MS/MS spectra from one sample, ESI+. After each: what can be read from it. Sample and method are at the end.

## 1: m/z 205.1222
strong (>30%): 159.1168 [C12H15+ (CH2O2 lost)] 177.1274 [C12H17O+ (CO lost)] 205.1223 [C13H17O2+ precursor]
medium (5-30%): 91.0547 [C7H7+] 93.0704 [C7H9+] 105.0702 [C8H9+] 107.0859 [C8H11+ (C5H6O2 lost)] 119.0858 [C9H11+ (C4H6O2 lost)] 121.1014 131.0856 [C10H11+ (C3H6O2 lost)] 133.1011 135.0805 135.1168 [C10H15+ (C3H2O2 lost)] 145.1012 147.1167 [C11H15+ (C2H2O2 lost)] 149.0234 149.0962 [C10H13O+ (C3H4O lost)] 149.1325 [C11H17+ (C2O2 lost)] 163.1118 [C11H15O+ (C2H2O lost)] 187.1118 [C13H15O+ (H2O lost)]
weak (<5%): 81.0705 [C6H9+] 95.0495 [C6H7O+] 95.0859 [C7H11+] 109.0652 [C7H9O+ (C6H8O lost)] 109.1015 [C8H13+ (C5H4O2 lost)] 117.0702 [C9H9+ (C4H8O2 lost)] 121.0650 [C8H9O+ (C5H8O lost)] 123.0806 144.0934 147.0805 [C10H11O+ (C3H6O lost)] 159.0807 [C11H11O+ (C2H6O lost)] 161.0961 [C11H13O+ (C2H4O lost)] 161.1326 [C12H17+ (CO2 lost)] 163.0753 [C10H11O2+ (C3H6 lost)] 172.0883 187.1479
ID: Ion formula C13H17O2+; adduct and structure open. Confidence 1.00. Retention 547 s.

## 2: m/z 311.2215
strong (>30%): 81.0705 [C6H9+] 95.0860 [C7H11+] 97.0653 [C6H9O+] 107.0859 [C8H11+] 109.1015 [C8H13+] 111.0808 [C7H11O+] 119.0858 [C9H11+] 121.1014 123.0807 123.1170 [C9H15+] 137.0961 149.1325 [C11H17+] 209.1170 [C12H17O3+] 237.1118 275.1993 311.2189 [C18H31O4+ precursor]
medium (5-30%): 83.0861 [C6H11+] 85.0654 [C5H9O+] 93.0704 [C7H9+] 99.0445 [C5H7O2+] 109.0651 [C7H9O+] 111.0444 [C6H7O2+] 113.0600 [C6H9O2+] 125.0962 [C8H13O+] 133.1013 135.0805 135.1169 [C10H15+] 139.1118 [C9H15O+] 147.1169 [C11H15+] 149.0961 [C10H13O+] 155.1066 [C9H15O2+] 159.1168 [C12H15+] 173.1323 251.1639 275.1619 293.2096
ID: Ion formula C18H31O4+; adduct and structure open. Confidence 1.00. Retention 554 s.

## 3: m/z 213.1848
strong (>30%): 81.0705 [C6H9+] 95.0860 [C7H11+] 107.0859 [C8H11+] 109.1015 [C8H13+] 121.1014 135.1169 [C10H15+ (C3H10O2 lost)] 137.1325 [C10H17+ (C3H8O2 lost)] 177.1638 [C13H21+ (2 H2O lost)]
medium (5-30%): 79.0548 [C6H7+] 83.0861 [C6H11+] 85.0654 [C5H9O+] 93.0704 [C7H9+] 97.0653 [C6H9O+] 97.1016 [C7H13+] 99.0809 [C6H11O+] 101.0237 109.0651 [C7H9O+] 111.0808 [C7H11O+] 111.1171 [C8H15+] 113.0963 [C7H13O+] 119.0857 123.0806 123.1171 [C9H15+ (C4H10O2 lost)] 125.0962 [C8H13O+ (C5H12O lost)] 137.0963 139.0754 139.1115 [C9H15O+ (C4H10O lost)] 149.1325 [C11H17+ (C2H8O2 lost)] 151.1482 [C11H19+ (C2H6O2 lost)] 153.0910 153.1273 [C10H17O+ (C3H8O lost)] 159.1168 167.1430 [C11H19O+ (C2H6O lost)] 177.1282 195.1378 213.1848 [C13H25O2+ precursor]
ID: C13H25O2+; most likely C13H24O2 as [M+H]+. No structure assigned. Confidence 0.90. Retention 555 s.

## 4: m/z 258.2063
strong (>30%): 226.1800 [C13H24NO2+ (CH4O lost)]
medium (5-30%): 81.0705 [C6H9+] 83.0861 [C6H11+] 93.0704 [C7H9+] 95.0860 [C7H11+] 97.1017 [C7H13+] 107.0859 [C8H11+] 121.1013 162.1359 163.1481 [C12H19+ (C2H9NO3 lost)] 173.1324 [C13H17+ (CH11NO3 lost)] 180.1472 180.1745 [C12H22N+ (C2H6O3 lost)] 181.1586 [C12H21O+ (C2H7NO2 lost)] 208.1413 208.1695 [C13H22NO+ (CH6O2 lost)] 223.1689 [C14H23O2+ (H2O + NH3 lost)]
weak (<5%): 97.0653 109.1014 [C8H13+] 111.0807 [C7H11O+] 135.1170 198.1851 [C12H24NO+ (C2H4O2 lost)] 241.1798 244.1624
ID: C14H28NO3+; most likely C14H27NO3 as [M+H]+. No structure assigned. Likely class: Fatty Acyls. Confidence 0.97. Retention 546 s.
Candidates for C14H27NO3 [M+H]+, with the chance of each: COC(=O)CCCCCCCCCCCC(N)=O (in silico): 0.09 | 14-amino-14-oxotetradecanoic acid, NC(=O)CCCCCCCCCCCCC(=O)O (in silico): 0.03 | not listed: 0.88

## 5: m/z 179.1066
strong (>30%): 137.0961 161.0961 [C11H13O+ (H2O lost)] 179.1066 [C11H15O2+ precursor]
medium (5-30%): 95.0860 [C7H11+ (C4H4O2 lost)] 105.0703 [C8H9+ (C3H6O2 lost)] 109.1015 [C8H13+ (C3H2O2 lost)] 119.0858 [C9H11+ (C2H4O2 lost)] 121.1014 123.0806 133.1013 143.0857 [C11H11+ (2 H2O lost)] 161.1323
weak (<5%): 81.0705 91.0547 93.0704 [C7H9+ (C4H6O2 lost)] 95.0496 107.0859 [C8H11+ (C3H4O2 lost)] 109.0652 [C7H9O+ (C4H6O lost)] 121.0650 [C8H9O+ (C3H6O lost)] 123.1170 136.0884
ID: Ion formula C11H15O2+; adduct and structure open. Likely class: Organooxygen compounds. Confidence 1.00. Retention 553 s.

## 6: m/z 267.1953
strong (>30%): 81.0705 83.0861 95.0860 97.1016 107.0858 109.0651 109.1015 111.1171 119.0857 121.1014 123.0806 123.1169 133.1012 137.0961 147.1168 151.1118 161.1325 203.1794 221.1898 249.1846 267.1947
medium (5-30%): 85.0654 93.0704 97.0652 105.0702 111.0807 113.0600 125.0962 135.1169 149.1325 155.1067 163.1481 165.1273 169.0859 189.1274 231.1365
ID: Unknown. Retention 551 s.

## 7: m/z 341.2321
strong (>30%): 81.0705 [C6H9+] 83.0861 [C6H11+] 95.0860 [C7H11+] 107.0859 [C8H11+] 109.0651 [C7H9O+] 109.1015 [C8H13+] 119.0858 [C9H11+] 121.1014 123.0806 123.1170 [C9H15+] 133.1013 135.1169 [C10H15+] 137.0962 149.1325 [C11H17+] 151.1118 [C10H15O+] 151.1481 [C11H19+] 155.1066 [C9H15O2+] 177.1275 [C12H17O+] 235.2056 [C16H27O+] 269.1900 [C19H25O+ (H8O4 lost)] 277.2163 [C18H29O2+ (CH2O2 + H2O lost)] 287.2003 295.2267 [C18H31O3+ (CH2O2 lost)] 305.2108 323.2231 [C19H31O4+ (H2O lost)]
medium (5-30%): 93.0704 [C7H9+] 97.0653 [C6H9O+] 111.0444 [C6H7O2+] 111.0807 [C7H11O+] 113.0600 [C6H9O2+] 125.0962 [C8H13O+] 135.0806 147.1169 [C11H15+] 159.1170 [C12H15+] 161.1325 [C12H17+] 259.2055 [C18H27O+ (CH6O4 lost)]
ID: Ion formula C19H33O5+; adduct and structure open. Confidence 0.99. Retention 553 s.

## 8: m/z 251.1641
strong (>30%): 95.0860 [C7H11+] 107.0859 [C8H11+] 109.0651 [C7H9O+] 109.1015 [C8H13+] 119.0858 [C9H11+] 121.1014 123.0807 133.1013 135.0805 135.1169 [C10H15+] 145.1012 159.1168 [C12H15+ (C3H8O3 lost)] 173.1326 [C13H17+ (C2H6O3 lost)] 177.1275 [C12H17O+ (C3H6O2 lost)] 191.1066 [C12H15O2+ (C3H8O lost)] 191.1431 [C13H19O+ (C2H4O2 lost)] 219.1380 233.1536 [C15H21O2+ (H2O lost)] 251.1645 [C15H23O3+ precursor]
medium (5-30%): 81.0705 [C6H9+] 93.0704 [C7H9+] 97.0653 [C6H9O+] 98.9846 105.0703 [C8H9+] 123.1171 [C9H15+] 131.0857 [C10H11+] 137.0962 147.1169 [C11H15+] 149.0962 [C10H13O+] 149.1325 [C11H17+] 163.1117 [C11H15O+ (C4H8O2 lost)] 163.1480 175.1119 175.1481 [C13H19+ (C2H4O3 lost)] 187.1481 205.1590
ID: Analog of alpha-Cyperone (C=C(C)C1C=C2C(C)C(=O)CCC2(C)CC1); mass difference +31.9898, +O2. Formula C15H22O3, [M+H]+. Treat the relationship as a lead only. Possibly an in-source product of scan 2. Retention 554 s.

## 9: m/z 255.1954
strong (>30%): 95.0860 [C7H11+] 107.0859 [C8H11+] 109.1015 [C8H13+] 121.1014 161.1325 [C12H17+ (C3H10O3 lost)] 191.1794 [C14H23+ (CH2O2 + H2O lost)] 219.1742 [C15H23O+ (2 H2O lost)] 237.1848 [C15H25O2+ (H2O lost)]
medium (5-30%): 81.0705 [C6H9+] 83.0861 [C6H11+] 85.0654 [C5H9O+] 93.0704 [C7H9+] 97.0652 [C6H9O+] 99.0808 [C6H11O+] 111.0807 [C7H11O+] 113.0600 113.0963 119.0857 [C9H11+] 123.0806 123.1170 [C9H15+] 125.0963 [C8H13O+] 133.1013 135.1169 [C10H15+] 137.0961 139.1117 [C9H15O+] 149.1325 [C11H17+] 151.1118 [C10H15O+] 151.1481 [C11H19+] 159.1168 [C12H15+ (C3H12O3 lost)] 163.1481 [C12H19+ (C3H8O3 lost)] 175.1482 [C13H19+ (C2H8O3 lost)] 177.1276 177.1637 [C13H21+ (C2H6O3 lost)] 179.1430 [C12H19O+ (C3H8O2 lost)] 201.1638 [C15H21+ (3 H2O lost)] 255.1953 [C15H27O3+ precursor]
ID: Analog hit: FA 18:2;O | [M+H]+ | delta -42.0470 | -C3H6. That gives C15H26O3 ([M+H]+). Likely change: C3H6 fewer (shorter chain). The scaffold is a hypothesis. Retention 555 s.

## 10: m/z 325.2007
strong (>30%): 95.0860 [C7H11+] 97.0652 [C6H9O+] 109.0651 [C7H9O+] 109.1015 [C8H13+] 121.1014 123.0806 155.1066 [C9H15O2+] 156.1100 169.0860 [C9H13O3+]
medium (5-30%): 81.0705 [C6H9+] 83.0861 [C6H11+] 93.0704 [C7H9+] 99.0809 [C6H11O+] 107.0859 [C8H11+] 111.0807 [C7H11O+] 113.0601 [C6H9O2+] 113.0965 [C7H13O+] 119.0858 [C9H11+] 123.1170 [C9H15+] 125.0962 [C8H13O+] 133.1012 135.0804 135.1169 [C10H15+] 137.0961 139.0753 [C8H11O2+] 139.1118 [C9H15O+] 141.0911 [C8H13O2+] 145.1011 147.1169 [C11H15+] 159.1168 [C12H15+] 161.1325 [C12H17+] 163.1117 [C11H15O+] 179.1066 [C11H15O2+] 185.1324 267.1591 [C15H23O4+ (C3H6O lost)] 307.2268
ID: Ion formula C18H29O5+; adduct and structure open. Confidence 0.99. Retention 546 s.

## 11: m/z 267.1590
strong (>30%): 81.0705 [C6H9+] 95.0860 [C7H11+] 107.0859 [C8H11+] 109.0651 [C7H9O+] 109.1015 [C8H13+] 121.1014 123.0807 133.1013 169.0860 [C9H13O3+ (C6H10O lost)] 249.1851
medium (5-30%): 83.0861 [C6H11+] 85.0654 [C5H9O+] 93.0704 [C7H9+] 97.0653 [C6H9O+] 97.1016 [C7H13+] 105.0703 [C8H9+] 111.0807 [C7H11O+] 119.0858 [C9H11+] 123.1170 [C9H15+] 125.0963 [C8H13O+] 135.0805 135.1169 [C10H15+] 137.0961 147.1169 [C11H15+] 149.0962 [C10H13O+] 149.1326 [C11H17+] 151.1118 [C10H15O+] 161.1325 [C12H17+] 163.1117 [C11H15O+] 173.1325 [C13H17+ (C2H6O4 lost)] 189.1275 [C13H17O+ (C2H6O3 lost)] 203.1433 [C14H19O+ (CH2O2 + H2O lost)] 207.1380 [C13H19O2+ (C2H4O2 lost)] 235.1329 [C14H19O3+ (CH4O lost)] 249.1486 [C15H21O3+ (H2O lost)] 267.1597 [C15H23O4+ precursor]
ID: Ion formula C15H23O4+; adduct and structure open. Confidence 1.00. Retention 545 s.

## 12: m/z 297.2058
strong (>30%): 81.0705 [C6H9+] 93.0704 [C7H9+] 95.0860 [C7H11+] 107.0859 [C8H11+] 109.1015 [C8H13+] 111.0807 [C7H11O+] 119.0858 [C9H11+] 121.1014 123.0806 123.1170 [C9H15+] 125.0962 [C8H13O+] 135.1169 [C10H15+] 149.1325 [C11H17+] 163.1117 [C11H15O+] 261.1851 [C17H25O2+ (2 H2O lost)] 279.1959 [C17H27O3+ (H2O lost)]
medium (5-30%): 83.0861 [C6H11+] 85.0654 [C5H9O+] 97.0653 [C6H9O+] 99.0809 [C6H11O+] 105.0703 [C8H9+] 109.0651 [C7H9O+] 113.0600 [C6H9O2+] 133.1013 137.0962 139.1117 [C9H15O+] 145.1012 151.1119 [C10H15O+] 159.1167 [C12H15+] 161.1326 [C12H17+] 175.1482 [C13H19+] 203.1430 [C14H19O+ (C3H10O3 lost)] 215.1068 221.1535 [C14H21O2+ (C3H8O2 lost)] 239.1640 [C14H23O3+ (C3H6O lost)] 261.1469
ID: Ion formula C17H29O4+; adduct and structure open. Confidence 0.97. Retention 550 s.

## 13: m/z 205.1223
strong (>30%): 205.1223 [C13H17O2+ precursor]
medium (5-30%): 105.0703 [C8H9+] 107.0860 [C8H11+ (C5H6O2 lost)] 119.0858 [C9H11+ (C4H6O2 lost)] 121.1014 131.0856 [C10H11+ (C3H6O2 lost)] 145.1012 149.0235 149.1326 [C11H17+ (C2O2 lost)] 159.1169 [C12H15+ (CH2O2 lost)] 163.1118 [C11H15O+ (C2H2O lost)] 177.1274 [C12H17O+ (CO lost)] 187.1119 [C13H15O+ (H2O lost)]
weak (<5%): 79.0548 [C6H7+] 81.0705 [C6H9+] 91.0547 [C7H7+] 93.0704 [C7H9+] 95.0495 [C6H7O+] 95.0860 [C7H11+] 109.0652 [C7H9O+ (C6H8O lost)] 109.1016 [C8H13+ (C5H4O2 lost)] 117.0702 [C9H9+ (C4H8O2 lost)] 121.0650 [C8H9O+ (C5H8O lost)] 123.0807 123.1168 [C9H15+ (C4H2O2 lost)] 131.0494 [C9H7O+ (C4H10O lost)] 133.1012 135.0805 135.1170 [C10H15+ (C3H2O2 lost)] 147.0806 [C10H11O+ (C3H6O lost)] 147.1169 [C11H15+ (C2H2O2 lost)] 149.0597 [C9H9O2+ (C4H8 lost)] 149.0961 [C10H13O+ (C3H4O lost)] 161.0961 [C11H13O+ (C2H4O lost)] 161.1326 [C12H17+ (CO2 lost)] 187.1483
ID: Ion formula C13H17O2+; adduct and structure open. Confidence 1.00. Retention 554 s.

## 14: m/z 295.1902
strong (>30%): 123.0806 149.0233 [C8H5O3+]
medium (5-30%): 81.0705 [C6H9+] 93.0703 [C7H9+] 95.0860 [C7H11+] 97.0652 [C6H9O+] 99.0445 [C5H7O2+] 107.0858 [C8H11+] 109.0651 [C7H9O+] 109.1015 [C8H13+] 111.0807 [C7H11O+] 119.0857 [C9H11+] 121.1013 123.1169 [C9H15+] 125.0962 [C8H13O+] 133.1012 135.1169 [C10H15+] 137.0961 139.0754 [C8H11O2+] 139.1117 [C9H15O+] 141.0910 [C8H13O2+] 147.1168 [C11H15+] 149.1325 [C11H17+] 159.1168 [C12H15+] 161.0960 [C11H13O+] 163.1117 [C11H15O+] 173.1325 [C13H17+] 175.0753 179.1066 [C11H15O2+] 203.0702 237.1482 259.1690 277.1795 295.1898 [C17H27O4+ precursor]
weak (<5%): 161.1323 [C12H17+] 277.2155
ID: Ion formula C17H27O4+; adduct and structure open. Confidence 0.99. Retention 550 s.

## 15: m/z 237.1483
strong (>30%): 177.1272 [C12H17O+ (C2H4O2 lost)] 205.1221 [C13H17O2+ (CH4O lost)]
medium (5-30%): 95.0859 [C7H11+] 107.0858 [C8H11+] 109.1014 [C8H13+] 121.1012 135.1167 [C10H15+] 137.0960 149.1324 [C11H17+ (C3H4O3 lost)] 159.1167 [C12H15+ (C2H6O3 lost)] 161.1323 [C12H17+ (C2H4O3 lost)] 177.1626 179.1428 [C12H19O+ (C2H2O2 lost)] 219.1739 237.1478 [C14H21O3+ precursor]
weak (<5%): 119.0856 [C9H11+] 123.0805 133.1011 145.1010 149.0960 151.1116 [C10H15O+ (C4H6O2 lost)] 163.1116 [C11H15O+ (C3H6O2 lost)] 175.1480 187.1116 [C13H15O+ (CH6O2 lost)] 195.1014 [C11H15O3+ (C3H6 lost)] 219.1388
ID: Ion formula C14H21O3+; adduct and structure open. Confidence 1.00. Retention 547 s.

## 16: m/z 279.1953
strong (>30%): 119.0858 [C9H11+] 121.1014 123.0807 145.1012 161.1325 [C12H17+] 163.1117 [C11H15O+] 185.1325 [C14H17+ (C3H10O3 lost)] 203.1431 [C14H19O+ (C3H8O2 lost)] 279.1947 [C17H27O3+ precursor]
medium (5-30%): 81.0705 [C6H9+] 83.0861 93.0704 [C7H9+] 95.0860 [C7H11+] 105.0702 [C8H9+] 107.0859 [C8H11+] 109.0651 [C7H9O+] 109.1015 [C8H13+] 111.0807 123.1170 [C9H15+] 125.0963 133.1013 135.1168 [C10H15+] 137.0963 149.0961 149.1327 [C11H17+] 157.1012 159.1169 [C12H15+] 161.0961 [C11H13O+] 165.0910 170.1091 173.1326 [C13H17+] 219.1377 [C14H19O2+ (C3H8O lost)] 221.1537 [C14H21O2+ (C3H6O lost)] 243.1746 [C17H23O+ (2 H2O lost)] 261.1491 261.1850 [C17H25O2+ (H2O lost)]
ID: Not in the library, but it fragments like Damsin (C=C1C(=O)OC2C1CCC(C)C1CCC(=O)C12C) offset by +30.0470 = +C2H6. Likely C17H26O3, observed as [M+H]+. The link is tentative. May be an in-source fragment of scan 12. Retention 552 s.

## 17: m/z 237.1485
strong (>30%): 177.1274 [C12H17O+ (C2H4O2 lost)] 205.1223 [C13H17O2+ (CH4O lost)]
medium (5-30%): 81.0705 [C6H9+] 83.0861 [C6H11+] 93.0703 [C7H9+] 95.0860 [C7H11+] 107.0859 [C8H11+] 109.1015 [C8H13+] 111.0807 [C7H11O+] 113.0236 [C5H5O3+] 119.0857 [C9H11+] 121.1014 123.0806 123.1170 [C9H15+] 133.1012 135.1169 [C10H15+] 137.0961 145.1011 149.0962 [C10H13O+ (C4H8O2 lost)] 149.1325 [C11H17+ (C3H4O3 lost)] 151.1117 [C10H15O+ (C4H6O2 lost)] 159.1168 [C12H15+ (C2H6O3 lost)] 161.1324 [C12H17+ (C2H4O3 lost)] 163.1117 [C11H15O+ (C3H6O2 lost)] 177.1631 179.1068 [C11H15O2+ (C3H6O lost)] 179.1429 [C12H19O+ (C2H2O2 lost)] 187.1118 [C13H15O+ (CH6O2 lost)] 201.1637 219.1383 [C14H19O2+ (H2O lost)] 219.1738 237.1481 [C14H21O3+ precursor]
weak (<5%): 105.0702 [C8H9+] 109.0651 [C7H9O+] 161.0961 [C11H13O+ (C3H8O2 lost)] 175.1481 [C13H19+ (CH2O3 lost)]
ID: Ion formula C14H21O3+; adduct and structure open. Confidence 1.00. Retention 553 s.

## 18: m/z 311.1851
strong (>30%): 209.1172 [C12H17O3+] 237.1121 [C13H17O4+ (C4H10O lost)]
medium (5-30%): 81.0705 [C6H9+] 93.0704 [C7H9+] 95.0860 [C7H11+] 97.0653 [C6H9O+] 99.0445 [C5H7O2+] 107.0859 [C8H11+] 109.0652 [C7H9O+] 109.1015 [C8H13+] 111.0444 [C6H7O2+] 111.0808 [C7H11O+] 119.0857 [C9H11+] 121.1014 123.0807 123.1170 [C9H15+] 125.0963 [C8H13O+] 133.1013 135.1169 [C10H15+] 137.0962 147.1171 [C11H15+] 153.0547 [C8H9O3+] 155.1067 [C9H15O2+] 181.1223 [C11H17O2+] 191.1066 [C12H15O2+] 255.1226 [C13H19O5+ (C4H8 lost)] 275.1625 275.2004 293.1747 [C17H25O4+ (H2O lost)] 293.2108
weak (<5%): 113.0601 [C6H9O2+] 149.0962 [C10H13O+] 159.1169 [C12H15+] 163.1116 [C11H15O+] 181.0496 [C9H9O4+] 311.1855 [C17H27O5+ precursor]
ID: Ion formula probably C17H27O5+. Confidence 0.90. Retention 548 s.

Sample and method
Source given for the study: environmental samples
MS platform: Q Exactive
Extract: PPL solid-phase extraction
Material: seawater dissolved organic matter
Title: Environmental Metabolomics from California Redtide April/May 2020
